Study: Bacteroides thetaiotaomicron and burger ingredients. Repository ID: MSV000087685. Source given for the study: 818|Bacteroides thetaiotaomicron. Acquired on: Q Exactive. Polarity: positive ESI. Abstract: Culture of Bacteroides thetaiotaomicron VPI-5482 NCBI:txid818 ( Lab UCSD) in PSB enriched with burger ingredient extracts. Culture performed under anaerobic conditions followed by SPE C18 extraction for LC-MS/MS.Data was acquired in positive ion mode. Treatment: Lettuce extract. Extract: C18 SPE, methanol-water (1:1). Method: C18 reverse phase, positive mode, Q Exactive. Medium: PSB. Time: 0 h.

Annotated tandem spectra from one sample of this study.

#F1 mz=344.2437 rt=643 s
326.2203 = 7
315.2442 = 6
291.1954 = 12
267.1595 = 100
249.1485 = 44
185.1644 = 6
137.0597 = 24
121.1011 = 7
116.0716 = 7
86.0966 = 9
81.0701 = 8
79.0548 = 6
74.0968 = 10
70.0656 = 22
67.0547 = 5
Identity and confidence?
The ion is C18H34NO5+. Estimated probability 0.93.
Annotated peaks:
  67.0547 C5H7+
  79.0548 C6H7+
  81.0701 C6H9+
  121.1011 C9H13+
  137.0597 C8H9O2+
  249.1485 C15H21O3+ loss of C3H13NO2
  267.1595 C15H23O4+ loss of C3H11NO
  291.1954 C18H27O3+ loss of 2 H2O + NH3

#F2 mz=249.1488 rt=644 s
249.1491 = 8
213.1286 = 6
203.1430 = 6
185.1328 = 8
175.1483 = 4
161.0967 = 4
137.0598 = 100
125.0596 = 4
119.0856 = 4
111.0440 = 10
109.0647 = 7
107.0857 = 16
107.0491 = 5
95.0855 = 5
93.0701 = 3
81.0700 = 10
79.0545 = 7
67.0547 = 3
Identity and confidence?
The ion is C15H21O3+. Estimated probability 1.00.
Annotated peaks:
  79.0545 C6H7+ loss of C9H14O3
  81.0700 C6H9+ loss of C9H12O3
  95.0855 C7H11+ loss of C8H10O3
  107.0491 C7H7O+ loss of C8H14O2
  107.0857 C8H11+ loss of C7H10O3
  109.0647 C7H9O+ loss of C8H12O2
  111.0440 C6H7O2+ loss of C9H14O
  137.0598 C8H9O2+ loss of C7H12O
  161.0967 C11H13O+ loss of C4H8O2
  185.1328 C14H17+ loss of CH2O2 + H2O
  203.1430 C14H19O+ loss of CH2O2
  213.1286 C15H17O+ loss of 2 H2O
  249.1491 precursor

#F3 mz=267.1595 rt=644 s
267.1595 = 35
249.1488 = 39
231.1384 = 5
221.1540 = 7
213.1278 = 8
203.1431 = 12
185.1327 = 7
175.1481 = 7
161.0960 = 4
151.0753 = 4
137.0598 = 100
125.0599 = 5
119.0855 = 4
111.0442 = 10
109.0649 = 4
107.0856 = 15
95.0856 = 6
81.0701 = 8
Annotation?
The ion is C15H23O4+. Estimated probability 1.00.
Annotated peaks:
  81.0701 C6H9+ loss of C9H14O4
  95.0856 C7H11+ loss of C8H12O4
  107.0856 C8H11+ loss of C7H12O4
  109.0649 C7H9O+ loss of C8H14O3
  111.0442 C6H7O2+ loss of C9H16O2
  119.0855 C9H11+ loss of C6H12O4
  125.0599 C7H9O2+ loss of C8H14O2
  137.0598 C8H9O2+ loss of C7H14O2
  151.0753 C9H11O2+ loss of C6H12O2
  175.1481 C13H19+ loss of C2H4O4
  185.1327 C14H17+ loss of CH6O4
  203.1431 C14H19O+ loss of CH2O2 + H2O
  213.1278 C15H17O+ loss of 3 H2O
  221.1540 C14H21O2+ loss of CH2O2
  231.1384 C15H19O2+ loss of 2 H2O
  249.1488 C15H21O3+ loss of H2O
  267.1595 precursor

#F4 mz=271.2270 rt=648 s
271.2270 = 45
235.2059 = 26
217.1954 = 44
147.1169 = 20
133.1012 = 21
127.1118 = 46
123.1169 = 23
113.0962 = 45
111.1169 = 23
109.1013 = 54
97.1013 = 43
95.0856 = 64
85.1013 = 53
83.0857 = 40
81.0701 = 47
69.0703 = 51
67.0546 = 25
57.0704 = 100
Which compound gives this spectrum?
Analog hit: FA 18:2;O | [M+H]+ | delta -26.0157 | -C2H2. Ion C16H31O3+, neutral C16H30O3. The scaffold is a hypothesis.
Annotated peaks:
  57.0704 C4H9+
  67.0546 C5H7+
  69.0703 C5H9+
  81.0701 C6H9+ loss of C10H22O3
  83.0857 C6H11+ loss of C10H20O3
  85.1013 C6H13+ loss of C10H18O3
  95.0856 C7H11+ loss of C9H20O3
  97.1013 C7H13+ loss of C9H18O3
  109.1013 C8H13+ loss of C8H18O3
  111.1169 C8H15+ loss of C8H16O3
  113.0962 C7H13O+ loss of C9H18O2
  123.1169 C9H15+ loss of C7H16O3
  127.1118 C8H15O+ loss of C8H16O2
  133.1012 C10H13+ loss of C6H18O3
  147.1169 C11H15+ loss of C5H16O3
  217.1954 C16H25+ loss of 3 H2O
  235.2059 C16H27O+ loss of 2 H2O
  271.2270 precursor

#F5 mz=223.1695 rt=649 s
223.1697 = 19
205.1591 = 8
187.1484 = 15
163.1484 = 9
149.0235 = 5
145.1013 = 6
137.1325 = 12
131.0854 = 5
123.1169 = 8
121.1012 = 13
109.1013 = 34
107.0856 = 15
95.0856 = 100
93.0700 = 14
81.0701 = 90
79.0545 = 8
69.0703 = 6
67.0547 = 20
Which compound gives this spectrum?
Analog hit: FA 18:3 | [M+H]+ | delta -56.0626 | -C4H8. Likely C14H22O2, observed as [M+H]+. Reads as C4H8 fewer (shorter chain). Treat the relationship as a lead only.
Annotated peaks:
  67.0547 C5H7+ loss of C9H16O2
  69.0703 C5H9+ loss of C9H14O2
  79.0545 C6H7+ loss of C8H16O2
  81.0701 C6H9+ loss of C8H14O2
  93.0700 C7H9+ loss of C7H14O2
  95.0856 C7H11+ loss of C7H12O2
  107.0856 C8H11+ loss of C6H12O2
  109.1013 C8H13+ loss of C6H10O2
  121.1012 C9H13+ loss of C5H10O2
  123.1169 C9H15+ loss of C5H8O2
  137.1325 C10H17+ loss of C4H6O2
  145.1013 C11H13+ loss of C3H10O2
  163.1484 C12H19+ loss of C2H4O2
  187.1484 C14H19+ loss of 2 H2O
  205.1591 C14H21O+ loss of H2O
  223.1697 precursor

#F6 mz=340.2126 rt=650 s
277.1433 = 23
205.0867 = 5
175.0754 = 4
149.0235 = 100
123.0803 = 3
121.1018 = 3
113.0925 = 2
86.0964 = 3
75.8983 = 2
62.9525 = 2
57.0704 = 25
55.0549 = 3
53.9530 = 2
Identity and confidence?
Likely formula C18H26O5 ([M+NH4]+, ion C18H30NO5+). Class: Benzene and substituted derivatives. Estimated probability 0.95.
Annotated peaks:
  57.0704 C4H9+
  149.0235 C8H5O3+ loss of C10H25NO2
  277.1433 C16H21O4+ loss of C2H9NO

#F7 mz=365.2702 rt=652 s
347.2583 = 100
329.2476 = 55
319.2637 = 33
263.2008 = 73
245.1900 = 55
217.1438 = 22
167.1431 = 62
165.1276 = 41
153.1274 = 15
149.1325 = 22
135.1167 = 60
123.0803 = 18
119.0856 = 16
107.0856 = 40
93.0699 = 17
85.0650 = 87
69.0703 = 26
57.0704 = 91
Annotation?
The ion is C22H37O4+. Estimated probability 0.92.
Annotated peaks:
  57.0704 C4H9+
  69.0703 C5H9+
  85.0650 C5H9O+
  93.0699 C7H9+
  107.0856 C8H11+
  119.0856 C9H11+
  123.0803 C8H11O+
  135.1167 C10H15+
  149.1325 C11H17+
  153.1274 C10H17O+
  165.1276 C11H17O+
  167.1431 C11H19O+ loss of C11H18O3
  217.1438 C11H21O4+ loss of C11H16
  245.1900 C17H25O+ loss of C5H12O3
  263.2008 C17H27O2+ loss of C5H10O2
  319.2637 C21H35O2+ loss of CH2O2
  329.2476 C22H33O2+ loss of 2 H2O
  347.2583 C22H35O3+ loss of H2O

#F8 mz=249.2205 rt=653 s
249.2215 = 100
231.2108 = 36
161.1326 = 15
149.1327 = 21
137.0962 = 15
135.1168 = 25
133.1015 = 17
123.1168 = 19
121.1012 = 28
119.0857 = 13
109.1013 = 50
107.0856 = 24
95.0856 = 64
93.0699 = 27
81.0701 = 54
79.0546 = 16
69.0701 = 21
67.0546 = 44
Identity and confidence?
The ion is C17H29O+. Estimated probability 1.00.
Annotated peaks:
  67.0546 C5H7+ loss of C12H22O
  69.0701 C5H9+ loss of C12H20O
  79.0546 C6H7+ loss of C11H22O
  81.0701 C6H9+ loss of C11H20O
  93.0699 C7H9+ loss of C10H20O
  95.0856 C7H11+ loss of C10H18O
  107.0856 C8H11+ loss of C9H18O
  109.1013 C8H13+ loss of C9H16O
  119.0857 C9H11+ loss of C8H18O
  121.1012 C9H13+ loss of C8H16O
  123.1168 C9H15+ loss of C8H14O
  133.1015 C10H13+ loss of C7H16O
  135.1168 C10H15+ loss of C7H14O
  137.0962 C9H13O+ loss of C8H16
  149.1327 C11H17+ loss of C6H12O
  161.1326 C12H17+ loss of C5H12O
  231.2108 C17H27+ loss of H2O
  249.2215 precursor

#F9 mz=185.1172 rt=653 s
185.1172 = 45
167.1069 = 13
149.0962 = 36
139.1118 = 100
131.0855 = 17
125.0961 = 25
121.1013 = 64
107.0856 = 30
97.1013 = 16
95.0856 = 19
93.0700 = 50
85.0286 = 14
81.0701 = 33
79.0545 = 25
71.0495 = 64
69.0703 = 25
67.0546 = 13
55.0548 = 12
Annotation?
The ion is C10H17O3+. Estimated probability 1.00.
Annotated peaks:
  55.0548 C4H7+ loss of C6H10O3
  67.0546 C5H7+ loss of C5H10O3
  69.0703 C5H9+ loss of C5H8O3
  71.0495 C4H7O+ loss of C6H10O2
  79.0545 C6H7+ loss of C4H10O3
  81.0701 C6H9+ loss of C4H8O3
  85.0286 C4H5O2+ loss of C6H12O
  93.0700 C7H9+ loss of C3H8O3
  95.0856 C7H11+ loss of C3H6O3
  97.1013 C7H13+ loss of C3H4O3
  107.0856 C8H11+ loss of C2H6O3
  121.1013 C9H13+ loss of CH2O2 + H2O
  125.0961 C8H13O+ loss of C2H4O2
  131.0855 C10H11+ loss of 3 H2O
  139.1118 C9H15O+ loss of CH2O2
  149.0962 C10H13O+ loss of 2 H2O
  167.1069 C10H15O2+ loss of H2O
  185.1172 precursor

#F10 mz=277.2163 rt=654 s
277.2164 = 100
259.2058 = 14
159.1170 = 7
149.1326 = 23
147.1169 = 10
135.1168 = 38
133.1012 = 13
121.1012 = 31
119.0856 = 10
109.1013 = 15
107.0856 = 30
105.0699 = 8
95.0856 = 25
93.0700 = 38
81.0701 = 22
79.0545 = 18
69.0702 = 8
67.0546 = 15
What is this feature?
The ion is C18H29O2+. Estimated probability 1.00.
Annotated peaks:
  67.0546 C5H7+
  69.0702 C5H9+
  79.0545 C6H7+ loss of C12H22O2
  81.0701 C6H9+ loss of C12H20O2
  93.0700 C7H9+ loss of C11H20O2
  95.0856 C7H11+ loss of C11H18O2
  105.0699 C8H9+ loss of C10H20O2
  107.0856 C8H11+ loss of C10H18O2
  109.1013 C8H13+ loss of C10H16O2
  119.0856 C9H11+ loss of C9H18O2
  121.1012 C9H13+ loss of C9H16O2
  133.1012 C10H13+ loss of C8H16O2
  135.1168 C10H15+ loss of C8H14O2
  147.1169 C11H15+ loss of C7H14O2
  149.1326 C11H17+ loss of C7H12O2
  159.1170 C12H15+ loss of C6H14O2
  259.2058 C18H27O+ loss of H2O
  277.2164 precursor

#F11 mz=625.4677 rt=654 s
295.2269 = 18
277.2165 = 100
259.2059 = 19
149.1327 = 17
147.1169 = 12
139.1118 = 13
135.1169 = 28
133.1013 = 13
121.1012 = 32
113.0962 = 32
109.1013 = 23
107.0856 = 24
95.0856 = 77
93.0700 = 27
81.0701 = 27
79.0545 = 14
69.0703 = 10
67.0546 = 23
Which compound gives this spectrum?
The ion is C36H65O8+. Estimated probability 1.00.
Annotated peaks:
  67.0546 C5H7+
  69.0703 C5H9+
  79.0545 C6H7+
  81.0701 C6H9+
  93.0700 C7H9+
  95.0856 C7H11+
  107.0856 C8H11+
  109.1013 C8H13+
  113.0962 C7H13O+
  121.1012 C9H13+
  133.1013 C10H13+
  135.1169 C10H15+
  139.1118 C9H15O+
  147.1169 C11H15+
  149.1327 C11H17+
  259.2059 C18H27O+
  277.2165 C18H29O2+
  295.2269 C18H31O3+

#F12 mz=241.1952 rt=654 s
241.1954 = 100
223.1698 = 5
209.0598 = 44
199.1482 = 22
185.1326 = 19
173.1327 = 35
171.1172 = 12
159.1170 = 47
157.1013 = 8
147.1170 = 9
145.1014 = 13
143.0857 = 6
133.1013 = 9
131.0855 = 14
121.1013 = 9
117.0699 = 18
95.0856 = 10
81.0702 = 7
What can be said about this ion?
The ion is C18H25+. Estimated probability 0.99.
Annotated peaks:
  81.0702 C6H9+ loss of C12H16
  95.0856 C7H11+ loss of C11H14
  117.0699 C9H9+ loss of C9H16
  121.1013 C9H13+ loss of C9H12
  131.0855 C10H11+ loss of C8H14
  133.1013 C10H13+ loss of C8H12
  143.0857 C11H11+ loss of C7H14
  145.1014 C11H13+ loss of C7H12
  147.1170 C11H15+ loss of C7H10
  157.1013 C12H13+ loss of C6H12
  159.1170 C12H15+ loss of C6H10
  171.1172 C13H15+ loss of C5H10
  173.1327 C13H17+ loss of C5H8
  185.1326 C14H17+ loss of C4H8
  199.1482 C15H19+ loss of C3H6
  241.1954 precursor

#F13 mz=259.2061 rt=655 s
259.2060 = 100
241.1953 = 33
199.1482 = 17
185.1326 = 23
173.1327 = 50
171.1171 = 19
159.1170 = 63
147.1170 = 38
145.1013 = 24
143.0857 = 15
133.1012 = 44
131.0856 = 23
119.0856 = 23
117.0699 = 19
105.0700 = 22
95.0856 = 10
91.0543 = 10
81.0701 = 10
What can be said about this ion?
The ion is C18H27O+. Estimated probability 1.00.
Annotated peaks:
  81.0701 C6H9+ loss of C12H18O
  91.0543 C7H7+ loss of C11H20O
  95.0856 C7H11+ loss of C11H16O
  105.0700 C8H9+ loss of C10H18O
  117.0699 C9H9+ loss of C9H18O
  119.0856 C9H11+ loss of C9H16O
  131.0856 C10H11+ loss of C8H16O
  133.1012 C10H13+ loss of C8H14O
  143.0857 C11H11+ loss of C7H16O
  145.1013 C11H13+ loss of C7H14O
  147.1170 C11H15+ loss of C7H12O
  159.1170 C12H15+ loss of C6H12O
  171.1171 C13H15+ loss of C5H12O
  173.1327 C13H17+ loss of C5H10O
  185.1326 C14H17+ loss of C4H10O
  199.1482 C15H19+ loss of C3H8O
  241.1953 C18H25+ loss of H2O
  259.2060 precursor

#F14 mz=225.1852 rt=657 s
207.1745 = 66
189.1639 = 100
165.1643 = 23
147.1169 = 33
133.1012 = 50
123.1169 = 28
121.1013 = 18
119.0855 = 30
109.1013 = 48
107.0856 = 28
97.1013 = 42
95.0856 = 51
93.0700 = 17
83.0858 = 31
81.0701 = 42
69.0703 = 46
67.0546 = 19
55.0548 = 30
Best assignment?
The ion is C14H25O2+. Estimated probability 1.00.
Annotated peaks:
  55.0548 C4H7+ loss of C10H18O2
  67.0546 C5H7+ loss of C9H18O2
  69.0703 C5H9+ loss of C9H16O2
  81.0701 C6H9+ loss of C8H16O2
  83.0858 C6H11+ loss of C8H14O2
  93.0700 C7H9+ loss of C7H16O2
  95.0856 C7H11+ loss of C7H14O2
  97.1013 C7H13+ loss of C7H12O2
  107.0856 C8H11+ loss of C6H14O2
  109.1013 C8H13+ loss of C6H12O2
  119.0855 C9H11+ loss of C5H14O2
  121.1013 C9H13+ loss of C5H12O2
  123.1169 C9H15+ loss of C5H10O2
  147.1169 C11H15+ loss of C3H10O2
  165.1643 C12H21+ loss of C2H4O2
  189.1639 C14H21+ loss of 2 H2O
  207.1745 C14H23O+ loss of H2O

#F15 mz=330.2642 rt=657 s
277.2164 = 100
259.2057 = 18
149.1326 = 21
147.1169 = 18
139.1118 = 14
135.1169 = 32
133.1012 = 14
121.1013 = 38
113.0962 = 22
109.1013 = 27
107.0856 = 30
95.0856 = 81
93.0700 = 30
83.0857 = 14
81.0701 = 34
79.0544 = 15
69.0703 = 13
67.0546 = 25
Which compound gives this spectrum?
Likely formula C18H32O4 ([M+NH4]+, ion C18H36NO4+). Class: Fatty Acyls. Estimated probability 0.93.
Annotated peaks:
  67.0546 C5H7+
  69.0703 C5H9+
  79.0544 C6H7+
  81.0701 C6H9+
  83.0857 C6H11+
  93.0700 C7H9+
  95.0856 C7H11+
  107.0856 C8H11+
  109.1013 C8H13+
  113.0962 C7H13O+
  121.1013 C9H13+
  133.1012 C10H13+ loss of C8H23NO4
  135.1169 C10H15+ loss of C8H21NO4
  139.1118 C9H15O+ loss of C9H21NO3
  147.1169 C11H15+ loss of C7H21NO4
  149.1326 C11H17+ loss of C7H19NO4
  259.2057 C18H27O+ loss of H9NO3
  277.2164 C18H29O2+ loss of 2 H2O + NH3

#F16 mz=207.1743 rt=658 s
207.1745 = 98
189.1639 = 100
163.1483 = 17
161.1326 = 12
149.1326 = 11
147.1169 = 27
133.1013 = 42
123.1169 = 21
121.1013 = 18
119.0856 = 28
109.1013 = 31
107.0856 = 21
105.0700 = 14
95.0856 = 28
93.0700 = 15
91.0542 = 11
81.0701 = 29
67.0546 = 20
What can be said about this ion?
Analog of b-Caryophyllene oxide (C=C1CCC2OC2(C)CCC2C1CC2(C)C); mass difference -14.0157, -CH2. So [M+H]+ of C14H22O. Reads as one CH2 fewer (demethylated form or lower homolog). The formula is firmer than the structure. May be an in-source fragment of F14.
Annotated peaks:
  67.0546 C5H7+ loss of C9H16O
  81.0701 C6H9+ loss of C8H14O
  91.0542 C7H7+ loss of C7H16O
  93.0700 C7H9+ loss of C7H14O
  95.0856 C7H11+ loss of C7H12O
  105.0700 C8H9+ loss of C6H14O
  107.0856 C8H11+ loss of C6H12O
  109.1013 C8H13+ loss of C6H10O
  119.0856 C9H11+ loss of C5H12O
  121.1013 C9H13+ loss of C5H10O
  123.1169 C9H15+ loss of C5H8O
  133.1013 C10H13+ loss of C4H10O
  147.1169 C11H15+ loss of C3H8O
  149.1326 C11H17+ loss of C3H6O
  161.1326 C12H17+ loss of C2H6O
  163.1483 C12H19+ loss of C2H4O
  189.1639 C14H21+ loss of H2O
  207.1745 precursor

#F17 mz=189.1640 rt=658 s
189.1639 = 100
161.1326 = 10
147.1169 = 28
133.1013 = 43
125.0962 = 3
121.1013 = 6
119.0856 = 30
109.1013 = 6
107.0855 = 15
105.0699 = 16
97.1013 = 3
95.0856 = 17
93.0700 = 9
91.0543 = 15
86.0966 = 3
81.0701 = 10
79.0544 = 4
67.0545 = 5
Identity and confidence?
The ion is C14H21+. Estimated probability 1.00.
Annotated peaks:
  67.0545 C5H7+ loss of C9H14
  79.0544 C6H7+ loss of C8H14
  81.0701 C6H9+ loss of C8H12
  91.0543 C7H7+ loss of C7H14
  93.0700 C7H9+ loss of C7H12
  95.0856 C7H11+ loss of C7H10
  97.1013 C7H13+ loss of C7H8
  105.0699 C8H9+ loss of C6H12
  107.0855 C8H11+ loss of C6H10
  109.1013 C8H13+ loss of C6H8
  119.0856 C9H11+ loss of C5H10
  121.1013 C9H13+ loss of C5H8
  133.1013 C10H13+ loss of C4H8
  147.1169 C11H15+ loss of C3H6
  161.1326 C12H17+ loss of C2H4
  189.1639 precursor

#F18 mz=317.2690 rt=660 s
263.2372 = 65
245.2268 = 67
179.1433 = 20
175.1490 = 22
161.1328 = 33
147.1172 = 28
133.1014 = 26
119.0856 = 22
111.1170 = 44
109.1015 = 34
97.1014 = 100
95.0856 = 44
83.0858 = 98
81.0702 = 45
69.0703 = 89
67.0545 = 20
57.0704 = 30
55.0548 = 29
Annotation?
Likely formula C18H36O4 ([M+H]+, ion C18H37O4+). Estimated probability 0.98.
Annotated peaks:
  55.0548 C4H7+
  57.0704 C4H9+
  67.0545 C5H7+
  69.0703 C5H9+
  81.0702 C6H9+
  83.0858 C6H11+
  95.0856 C7H11+
  97.1014 C7H13+
  109.1015 C8H13+
  111.1170 C8H15+
  119.0856 C9H11+ loss of C9H26O4
  133.1014 C10H13+ loss of C8H24O4
  147.1172 C11H15+ loss of C7H22O4
  161.1328 C12H17+ loss of C6H20O4
  245.2268 C18H29+ loss of H8O4
  263.2372 C18H31O+ loss of 3 H2O

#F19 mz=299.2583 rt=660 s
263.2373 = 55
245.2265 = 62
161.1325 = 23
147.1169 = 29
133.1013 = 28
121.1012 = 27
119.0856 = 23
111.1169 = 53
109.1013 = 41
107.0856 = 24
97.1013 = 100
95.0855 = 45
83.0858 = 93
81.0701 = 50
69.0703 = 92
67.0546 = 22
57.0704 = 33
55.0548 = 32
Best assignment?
The ion is C18H35O3+. Estimated probability 1.00.
Annotated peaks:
  55.0548 C4H7+
  57.0704 C4H9+
  67.0546 C5H7+
  69.0703 C5H9+
  81.0701 C6H9+
  83.0858 C6H11+
  95.0855 C7H11+
  97.1013 C7H13+
  107.0856 C8H11+ loss of C10H24O3
  109.1013 C8H13+ loss of C10H22O3
  111.1169 C8H15+ loss of C10H20O3
  119.0856 C9H11+ loss of C9H24O3
  121.1012 C9H13+ loss of C9H22O3
  133.1013 C10H13+ loss of C8H22O3
  147.1169 C11H15+ loss of C7H20O3
  161.1325 C12H17+ loss of C6H18O3
  245.2265 C18H29+ loss of 3 H2O
  263.2373 C18H31O+ loss of 2 H2O

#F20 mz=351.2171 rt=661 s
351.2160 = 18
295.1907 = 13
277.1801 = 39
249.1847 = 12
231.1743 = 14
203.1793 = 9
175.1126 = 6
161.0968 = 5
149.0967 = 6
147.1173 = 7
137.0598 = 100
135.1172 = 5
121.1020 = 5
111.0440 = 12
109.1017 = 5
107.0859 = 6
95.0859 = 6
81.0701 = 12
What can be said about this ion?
The ion is C20H31O5+. Estimated probability 0.99.
Annotated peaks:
  81.0701 C6H9+
  95.0859 C7H11+
  107.0859 C8H11+
  109.1017 C8H13+
  111.0440 C6H7O2+
  121.1020 C9H13+
  135.1172 C10H15+
  137.0598 C8H9O2+
  147.1173 C11H15+
  149.0967 C10H13O+
  161.0968 C11H13O+ loss of C9H18O4
  175.1126 C12H15O+ loss of C8H16O4
  203.1793 C15H23+ loss of C5H8O5
  231.1743 C16H23O+ loss of C4H8O4
  249.1847 C16H25O2+ loss of C4H6O3
  277.1801 C17H25O3+ loss of C3H6O2
  295.1907 C17H27O4+ loss of C3H4O
  351.2160 precursor

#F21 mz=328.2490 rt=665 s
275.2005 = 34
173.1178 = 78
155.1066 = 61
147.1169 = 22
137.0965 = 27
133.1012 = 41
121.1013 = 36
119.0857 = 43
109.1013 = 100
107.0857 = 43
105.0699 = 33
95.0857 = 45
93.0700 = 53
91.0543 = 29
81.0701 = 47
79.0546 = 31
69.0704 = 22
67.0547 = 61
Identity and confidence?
The ion is C18H34NO4+. Estimated probability 1.00.
Annotated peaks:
  67.0547 C5H7+
  69.0704 C5H9+
  79.0546 C6H7+
  81.0701 C6H9+
  91.0543 C7H7+
  93.0700 C7H9+
  95.0857 C7H11+
  105.0699 C8H9+
  107.0857 C8H11+
  109.1013 C8H13+
  119.0857 C9H11+
  121.1013 C9H13+
  133.1012 C10H13+ loss of C8H21NO4
  137.0965 C9H13O+ loss of C9H21NO3
  147.1169 C11H15+ loss of C7H19NO4
  155.1066 C9H15O2+ loss of C9H19NO2
  173.1178 C9H17O3+ loss of C9H17NO
  275.2005 C18H27O2+ loss of 2 H2O + NH3

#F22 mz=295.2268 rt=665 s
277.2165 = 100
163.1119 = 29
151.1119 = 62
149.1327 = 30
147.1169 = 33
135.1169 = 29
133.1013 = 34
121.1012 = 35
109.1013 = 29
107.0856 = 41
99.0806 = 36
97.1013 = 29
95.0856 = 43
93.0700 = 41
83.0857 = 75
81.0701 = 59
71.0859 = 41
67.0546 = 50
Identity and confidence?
The ion is C18H31O3+. Estimated probability 0.99.
Annotated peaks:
  67.0546 C5H7+
  71.0859 C5H11+
  81.0701 C6H9+
  83.0857 C6H11+
  93.0700 C7H9+
  95.0856 C7H11+
  97.1013 C7H13+ loss of C11H18O3
  99.0806 C6H11O+ loss of C12H20O2
  107.0856 C8H11+ loss of C10H20O3
  109.1013 C8H13+ loss of C10H18O3
  121.1012 C9H13+ loss of C9H18O3
  133.1013 C10H13+ loss of C8H18O3
  135.1169 C10H15+ loss of C8H16O3
  147.1169 C11H15+ loss of C7H16O3
  149.1327 C11H17+ loss of C7H14O3
  151.1119 C10H15O+ loss of C8H16O2
  163.1119 C11H15O+ loss of C7H16O2
  277.2165 C18H29O2+ loss of H2O

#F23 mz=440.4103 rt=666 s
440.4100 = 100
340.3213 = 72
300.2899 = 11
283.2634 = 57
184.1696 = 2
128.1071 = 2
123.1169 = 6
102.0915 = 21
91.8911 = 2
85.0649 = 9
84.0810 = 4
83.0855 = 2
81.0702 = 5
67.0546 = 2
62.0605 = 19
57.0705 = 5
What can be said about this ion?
Likely formula C27H53NO3 ([M+H]+, ion C27H54NO3+). Class: Fatty Acyls. Estimated probability 0.98.
Annotated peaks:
  57.0705 C4H9+
  62.0605 C2H8NO+
  81.0702 C6H9+
  84.0810 C5H10N+
  85.0649 C5H9O+
  102.0915 C5H12NO+
  123.1169 C9H15+
  283.2634 C18H35O2+ loss of C9H19NO
  300.2899 C18H38NO2+ loss of C9H16O
  340.3213 C21H42NO2+ loss of C6H12O
  440.4100 precursor
Structure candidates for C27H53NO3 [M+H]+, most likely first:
  CCCCCCCCCCCCCCCC(=O)OCCN1C(C)(C)CC(O)CC1(C)C (in silico) 20%
  not listed 80%

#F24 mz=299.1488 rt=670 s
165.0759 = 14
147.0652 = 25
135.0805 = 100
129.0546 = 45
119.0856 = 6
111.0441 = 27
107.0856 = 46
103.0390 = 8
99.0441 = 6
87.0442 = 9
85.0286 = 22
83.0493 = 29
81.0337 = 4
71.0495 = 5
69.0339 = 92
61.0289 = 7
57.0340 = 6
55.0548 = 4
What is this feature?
Likely formula C15H22O6 ([M+H]+, ion C15H23O6+). Estimated probability 0.98.
Annotated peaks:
  57.0340 C3H5O+
  61.0289 C2H5O2+
  69.0339 C4H5O+
  71.0495 C4H7O+
  83.0493 C5H7O+
  85.0286 C4H5O2+
  87.0442 C4H7O2+
  99.0441 C5H7O2+
  103.0390 C4H7O3+ loss of C11H16O3
  107.0856 C8H11+ loss of C7H12O6
  111.0441 C6H7O2+ loss of C9H16O4
  119.0856 C9H11+ loss of C6H12O6
  129.0546 C6H9O3+ loss of C9H14O3
  135.0805 C9H11O+ loss of C6H12O5
  147.0652 C6H11O4+ loss of C9H12O2
  165.0759 C6H13O5+ loss of C9H10O
Structure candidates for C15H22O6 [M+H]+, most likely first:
  Cc1ccc(C2OCC(O)C(C(O)C(O)CO)O2)cc1C 14%
  Cc1ccc(C2OC(CO)C(O)C(C(O)CO)O2)cc1C 11%
  Cc1ccc(C2OCC(O)C(C(O)C(O)CO)O2)c(C)c1 5%
  not listed 70%

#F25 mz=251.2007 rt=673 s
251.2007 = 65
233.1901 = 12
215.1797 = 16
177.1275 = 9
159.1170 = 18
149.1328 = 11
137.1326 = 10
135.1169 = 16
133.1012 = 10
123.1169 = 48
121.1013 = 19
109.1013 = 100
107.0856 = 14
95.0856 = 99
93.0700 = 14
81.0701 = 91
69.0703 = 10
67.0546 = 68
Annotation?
The ion is C16H27O2+. Class: Fatty Acyls. Estimated probability 1.00.
Annotated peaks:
  67.0546 C5H7+ loss of C11H20O2
  69.0703 C5H9+ loss of C11H18O2
  81.0701 C6H9+ loss of C10H18O2
  93.0700 C7H9+ loss of C9H18O2
  95.0856 C7H11+ loss of C9H16O2
  107.0856 C8H11+ loss of C8H16O2
  109.1013 C8H13+ loss of C8H14O2
  121.1013 C9H13+ loss of C7H14O2
  123.1169 C9H15+ loss of C7H12O2
  133.1012 C10H13+ loss of C6H14O2
  135.1169 C10H15+ loss of C6H12O2
  137.1326 C10H17+ loss of C6H10O2
  149.1328 C11H17+ loss of C5H10O2
  177.1275 C12H17O+ loss of C4H10O
  215.1797 C16H23+ loss of 2 H2O
  233.1901 C16H25O+ loss of H2O
  251.2007 precursor

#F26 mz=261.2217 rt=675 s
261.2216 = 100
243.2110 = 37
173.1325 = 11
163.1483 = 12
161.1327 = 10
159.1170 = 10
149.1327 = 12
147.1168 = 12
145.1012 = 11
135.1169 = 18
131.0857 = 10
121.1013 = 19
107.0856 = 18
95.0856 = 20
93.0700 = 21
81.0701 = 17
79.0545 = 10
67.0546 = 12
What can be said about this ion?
The ion is C18H29O+. Estimated probability 1.00.
Annotated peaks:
  67.0546 C5H7+ loss of C13H22O
  79.0545 C6H7+ loss of C12H22O
  81.0701 C6H9+ loss of C12H20O
  93.0700 C7H9+ loss of C11H20O
  95.0856 C7H11+ loss of C11H18O
  107.0856 C8H11+ loss of C10H18O
  121.1013 C9H13+ loss of C9H16O
  131.0857 C10H11+ loss of C8H18O
  135.1169 C10H15+ loss of C8H14O
  145.1012 C11H13+ loss of C7H16O
  147.1168 C11H15+ loss of C7H14O
  149.1327 C11H17+ loss of C7H12O
  159.1170 C12H15+ loss of C6H14O
  161.1327 C12H17+ loss of C6H12O
  163.1483 C12H19+ loss of C6H10O
  173.1325 C13H17+ loss of C5H12O
  243.2110 C18H27+ loss of H2O
  261.2216 precursor

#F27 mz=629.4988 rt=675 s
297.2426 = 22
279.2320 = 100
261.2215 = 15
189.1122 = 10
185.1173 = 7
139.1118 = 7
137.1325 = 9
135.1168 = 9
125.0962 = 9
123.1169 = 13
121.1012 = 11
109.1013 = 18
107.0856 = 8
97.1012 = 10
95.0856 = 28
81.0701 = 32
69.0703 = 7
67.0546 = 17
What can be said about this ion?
The ion is C36H69O8+. Estimated probability 0.99.
Annotated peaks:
  67.0546 C5H7+
  69.0703 C5H9+
  81.0701 C6H9+
  95.0856 C7H11+
  97.1012 C7H13+
  107.0856 C8H11+
  109.1013 C8H13+
  121.1012 C9H13+
  123.1169 C9H15+
  125.0962 C8H13O+
  135.1168 C10H15+
  137.1325 C10H17+
  139.1118 C9H15O+
  185.1173 C10H17O3+
  189.1122 C9H17O4+
  261.2215 C18H29O+
  279.2320 C18H31O2+
  297.2426 C18H33O3+

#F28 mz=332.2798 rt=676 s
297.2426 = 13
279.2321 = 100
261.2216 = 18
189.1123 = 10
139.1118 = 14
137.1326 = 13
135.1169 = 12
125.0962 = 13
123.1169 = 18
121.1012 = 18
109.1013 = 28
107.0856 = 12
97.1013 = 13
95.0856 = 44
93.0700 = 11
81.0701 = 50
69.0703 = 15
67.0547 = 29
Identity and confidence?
Likely formula C18H34O4 ([M+NH4]+, ion C18H38NO4+). Class: Fatty Acyls. Estimated probability 0.96.
Annotated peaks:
  67.0547 C5H7+
  69.0703 C5H9+
  81.0701 C6H9+
  93.0700 C7H9+
  95.0856 C7H11+
  97.1013 C7H13+
  107.0856 C8H11+
  109.1013 C8H13+
  121.1012 C9H13+
  123.1169 C9H15+
  125.0962 C8H13O+
  135.1169 C10H15+ loss of C8H23NO4
  137.1326 C10H17+ loss of C8H21NO4
  139.1118 C9H15O+ loss of C9H23NO3
  189.1123 C9H17O4+ loss of C9H21N
  261.2216 C18H29O+ loss of H9NO3
  279.2321 C18H31O2+ loss of 2 H2O + NH3
  297.2426 C18H33O3+ loss of H2O + NH3

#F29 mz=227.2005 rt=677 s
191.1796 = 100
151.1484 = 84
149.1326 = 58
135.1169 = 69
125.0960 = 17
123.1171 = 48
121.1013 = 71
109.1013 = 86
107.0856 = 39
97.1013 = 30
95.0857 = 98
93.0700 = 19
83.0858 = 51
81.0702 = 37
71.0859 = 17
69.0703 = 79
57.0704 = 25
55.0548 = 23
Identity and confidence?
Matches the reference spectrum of FA 14:1: C14H26O2, ion [M+H]+.
Annotated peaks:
  55.0548 C4H7+ loss of C10H20O2
  57.0704 C4H9+ loss of C10H18O2
  69.0703 C5H9+ loss of C9H18O2
  71.0859 C5H11+ loss of C9H16O2
  81.0702 C6H9+ loss of C8H18O2
  83.0858 C6H11+ loss of C8H16O2
  93.0700 C7H9+ loss of C7H18O2
  95.0857 C7H11+ loss of C7H16O2
  97.1013 C7H13+ loss of C7H14O2
  107.0856 C8H11+ loss of C6H16O2
  109.1013 C8H13+ loss of C6H14O2
  121.1013 C9H13+ loss of C5H14O2
  123.1171 C9H15+ loss of C5H12O2
  125.0960 C8H13O+ loss of C6H14O
  149.1326 C11H17+ loss of C3H10O2
  191.1796 C14H23+ loss of 2 H2O
